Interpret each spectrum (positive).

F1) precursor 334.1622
strong (>30%): 201.123 [C9H17N2O3+ loss of C4H7NO4] 171.076 [C7H11N2O3+ loss of C6H13NO4] 86.097 [C5H12N+] 173.129 [C8H17N2O2+ loss of C5H7NO5]
medium (5-30%): 156.102 [C8H14NO2+ loss of C5H10N2O5] 189.087 [C7H13N2O4+ loss of C6H11NO3] 144.065 [C6H10NO3+ loss of C7H14N2O4] 118.086 [C5H12NO2+] 141.066 [C6H9N2O2+ loss of C7H15NO5] 126.055 [C6H8NO2+] 141.103 [C7H13N2O+ loss of C6H11NO6] 150.059 159.111 102.054 [C4H8NO2+] 84.045 [C4H6NO+] 133.033 183.112 [C9H15N2O2+ loss of C4H9NO5] 104.055 110.071 [C5H8N3+] 154.051 [C7H8NO3+ loss of C6H16N2O4] 187.108 [C8H15N2O3+ loss of C5H9NO4] 129.067 [C5H9N2O2+] 159.076 [C6H11N2O3+ loss of C7H13NO4] 184.098 [C9H14NO3+ loss of C4H10N2O4] 130.053 129.102 [C6H13N2O+] 113.071 [C5H9N2O+] 202.127
Result: Likely formula C13H23N3O7 ([M+H]+, ion C13H24N3O7+). Confidence 0.91. Retention time: 68 s.

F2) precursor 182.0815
strong (>30%): 91.054 [C7H7+ benzyl/tropylium] 119.049 [C8H7O+ loss of CH5NO2] 136.076 [C8H10NO+ tyrosine immonium] 123.044 [C7H7O2+ loss of C2H5NO] 95.049 [C6H7O+ from *c1ccc(O)cc1]
medium (5-30%): 107.049 [C7H7O+ hydroxybenzyl] 92.057 118.065 [C8H8N+ loss of CH2O2 + H2O] 147.044 [C9H7O2+ loss of H2O + NH3] 120.053
weak (<5%): 137.079 77.039 [C6H5+ phenyl] 124.047 109.065 [C7H9O+ from *Cc1ccc(O)cc1]
Result: Tyrosine, C9H11NO3, [M+H]+, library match (level 2). SMILES NC(Cc1ccc(O)cc1)C(=O)O. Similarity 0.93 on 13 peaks. Retention time: 47 s.

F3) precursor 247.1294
strong (>30%): 141.102 [C7H13N2O+ loss of C3H6O4] 86.097 [C5H12N+ loss of C5H7NO5] 110.024 [C5H4NO2+ loss of C5H15NO3] 113.108 [C6H13N2+ loss of C4H6O5] 166.086 [C9H12NO2+ loss of CH7NO3]
medium (5-30%): 88.039 [C3H6NO2+ loss of C7H13NO3] 132.103 [C6H14NO2+ loss of C4H5NO3] 98.023 [C4H4NO2+ loss of C6H15NO3] 156.100 124.039 [C6H6NO2+ loss of C4H13NO3] 201.124 [C9H17N2O3+ loss of CH2O2] 85.041 142.105 167.090 110.072 87.056 [C3H7N2O+ loss of C7H12O4] 84.081 [C5H10N+ loss of C5H9NO5] 111.028 212.088 96.081 138.090 87.100
weak (<5%): 98.048 99.007 183.114 115.075 187.107 133.030
Result: Tentative: aspartylleucine (C10H18N2O5, [M+H]+), CC(C)CC(NC(=O)C(N)CC(=O)O)C(=O)O, or a close isomer. Compound class: Carboxylic acids and derivatives. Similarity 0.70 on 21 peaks. Retention time: 86 s.

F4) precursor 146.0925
strong (>30%): 86.060 [C4H8NO+ loss of CH4N2O] 87.044 [C4H7O2+ loss of CH5N3]
medium (5-30%): 146.093 [precursor] 83.061 [C4H7N2+ loss of CH5NO2] 111.055 [C5H7N2O+ loss of H2O + NH3]
weak (<5%): 144.101 82.064
Result: Likely formula C5H11N3O2 ([M+H]+, ion C5H12N3O2+). Likely class: Carboxylic acids and derivatives. Confidence 0.99. Retention time: 44 s.
Chance of each structure for C5H11N3O2 [M+H]+: 0.48 4-guanidinobutanoic acid, NC(N)=NCCCC(=O)O; 0.05 4-(hydrazinylmethylideneamino)butanoic acid, NN=CNCCCC(=O)O; 0.47 something else

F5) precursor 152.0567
strong (>30%): 135.030 [C5H3N4O+ loss of NH3] 152.056 [precursor]
medium (5-30%): 110.036 [C4H4N3O+ loss of CH2N2] 136.035 122.923 104.967 128.047 93.007
weak (<5%): 102.952
Result: Composition C5H6N5O+; not identified further. Confidence 1.00. Retention time: 54 s.

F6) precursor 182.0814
strong (>30%): 91.054 [C7H7+ benzyl/tropylium] 119.049 [C8H7O+ loss of CH5NO2] 136.076 [C8H10NO+ tyrosine immonium] 123.044 [C7H7O2+ loss of C2H5NO] 95.049 [C6H7O+ from *c1ccc(O)cc1]
medium (5-30%): 107.049 [C7H7O+ hydroxybenzyl] 92.057 120.053 118.065 [C8H8N+ loss of CH2O2 + H2O] 147.045 [C9H7O2+ loss of H2O + NH3] 137.079
weak (<5%): 77.039 [C6H5+ phenyl] 121.088 109.065 [C7H9O+ from *Cc1ccc(O)cc1]
Result: Level 2: Tyrosine | C9H11NO3 | [M+H]+ | NC(Cc1ccc(O)cc1)C(=O)O. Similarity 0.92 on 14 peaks. Retention time: 35 s.

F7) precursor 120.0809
strong (>30%): 103.054 [C8H7+ loss of NH3] 91.054 [C7H7+ loss of CH3N] 77.038 [C6H5+ loss of C2H5N]
medium (5-30%): 120.082 118.064 105.046 102.044 95.049 104.058
weak (<5%): 93.070 [C7H9+ loss of HCN]
Result: Composition C8H10N+; not identified further. Possibly formed in the source. Confidence 1.00. Retention time: 73 s.

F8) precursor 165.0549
strong (>30%): 95.049 [C6H7O+ loss of C3H2O2] 91.055 [C7H7+ loss of C2H2O3] 119.049 [C8H7O+ loss of CH2O2] 123.044 [C7H7O2+ loss of C2H2O]
medium (5-30%): 77.039 [C6H5+ loss of C3H4O3] 120.054 103.054 [C8H7+ loss of CH2O3] 149.045 105.045 96.052 94.041
weak (<5%): 109.066 124.046
Result: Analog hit: Tropic acid | O=C(O)C(CO)c1ccccc1 | [M+H-H2O]+ | delta +15.9949 | +O. That gives C9H9O3+. The scaffold is a hypothesis. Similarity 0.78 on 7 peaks. Retention time: 49 s.

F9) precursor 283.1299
strong (>30%): 120.081 136.075 [C8H10NO+ loss of C5H9NO4]
medium (5-30%): 165.055 [C9H9O3+ loss of C4H10N2O2] 153.040 121.084 103.054 [C8H7+ loss of C5H12N2O5] 123.044 [C7H7O2+ loss of C6H12N2O3] 110.070 182.081 [C9H12NO3+ loss of C4H7NO2] 84.045 [C4H6NO+ loss of C9H13NO4] 136.015 119.050 [C8H7O+ loss of C5H12N2O4] 147.045 [C9H7O2+ loss of C4H12N2O3]
weak (<5%): 84.081 [C5H10N+ loss of C8H9NO5] 91.055 [C7H7+ loss of C6H12N2O5] 159.075 86.096 152.056 192.102 175.119 112.086 166.060
Result: Likely formula C13H18N2O5 ([M+H]+, ion C13H19N2O5+). Likely class: Carboxylic acids and derivatives. Confidence 0.95. Retention time: 70 s.
Chance of each structure for C13H18N2O5 [M+H]+: 0.11 Thr-Tyr, CC(O)C(N)C(=O)NC(Cc1ccc(O)cc1)C(=O)O; 0.89 something else

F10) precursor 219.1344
strong (>30%): 86.096 [C5H12N+ loss of C4H7NO4]
medium (5-30%): 132.102 [C6H14NO2+ loss of C3H5NO2] 122.057 173.127 128.107 [C7H14NO+ loss of C2H5NO3] 132.045 154.932 130.064
weak (<5%): 110.072
Result: Likely formula C9H18N2O4 ([M+H]+, ion C9H19N2O4+). Likely class: Carboxylic acids and derivatives. Confidence 0.97. Retention time: 83 s.
Chance of each structure for C9H18N2O4 [M+H]+: 0.30 Serylleucine, CC(C)CC(NC(=O)C(N)CO)C(=O)O; 0.06 Ser-Ile, CCC(C)C(NC(=O)C(N)CO)C(=O)O; 0.64 something else

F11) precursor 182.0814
strong (>30%): 91.054 [C7H7+ benzyl/tropylium] 136.076 [C8H10NO+ tyrosine immonium] 119.049 [C8H7O+ loss of CH5NO2] 123.044 [C7H7O2+ loss of C2H5NO] 95.049 [C6H7O+ from *c1ccc(O)cc1]
medium (5-30%): 107.049 [C7H7O+ hydroxybenzyl] 147.044 [C9H7O2+ loss of H2O + NH3] 92.058 118.065 [C8H8N+ loss of CH2O2 + H2O] 120.052
weak (<5%): 137.080 109.066 124.048 77.038 [C6H5+ phenyl] 96.053
Result: [M+H]+ of Tyrosine (C9H11NO3); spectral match. NC(Cc1ccc(O)cc1)C(=O)O. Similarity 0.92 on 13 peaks. Retention time: 36 s.

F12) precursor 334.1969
strong (>30%): 187.144 [C9H19N2O2+ loss of C5H9NO4] 86.097 [C5H12N+]
medium (5-30%): 157.133 [C8H17N2O+ loss of C6H11NO5] 142.123 [C8H16NO+ loss of C6H12N2O5] 120.066 120.080 143.119 102.054 [C4H8NO2+] 101.072 203.100 215.139 [C10H19N2O3+ loss of C4H9NO3] 152.106 130.050 [C5H8NO3+] 169.133 [C9H17N2O+ loss of C5H11NO5] 84.044 [C4H6NO+] 136.076 [C8H10NO+ loss of C6H18N2O5] 126.091 [C7H12NO+] 197.127 157.063 115.050 [C4H7N2O2+] 183.115 185.091 198.134 229.117 158.139 233.151 188.148
weak (<5%): 81.033 [C5H5O+]
Result: Likely formula C14H27N3O6 ([M+H]+, ion C14H28N3O6+). Confidence 0.94. Retention time: 92 s.
Chance of each structure for C14H27N3O6 [M+H]+: 0.14 Leu-Thr-Thr, CC(C)CC(N)C(=O)NC(C(=O)NC(C(=O)O)C(C)O)C(C)O; 0.09 Ile-Thr-Thr, CCC(C)C(N)C(=O)NC(C(=O)NC(C(=O)O)C(C)O)C(C)O; 0.77 something else

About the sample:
Species: Kyphosus
Acquired on: maXis
Run details: material: gut digesta; extract: 50% MeOH/H2O; method: polar C18, ESI positive, DDA, maXis HD; gut section: midgut 4
Project: Fishgut Samples from Kona June 2019
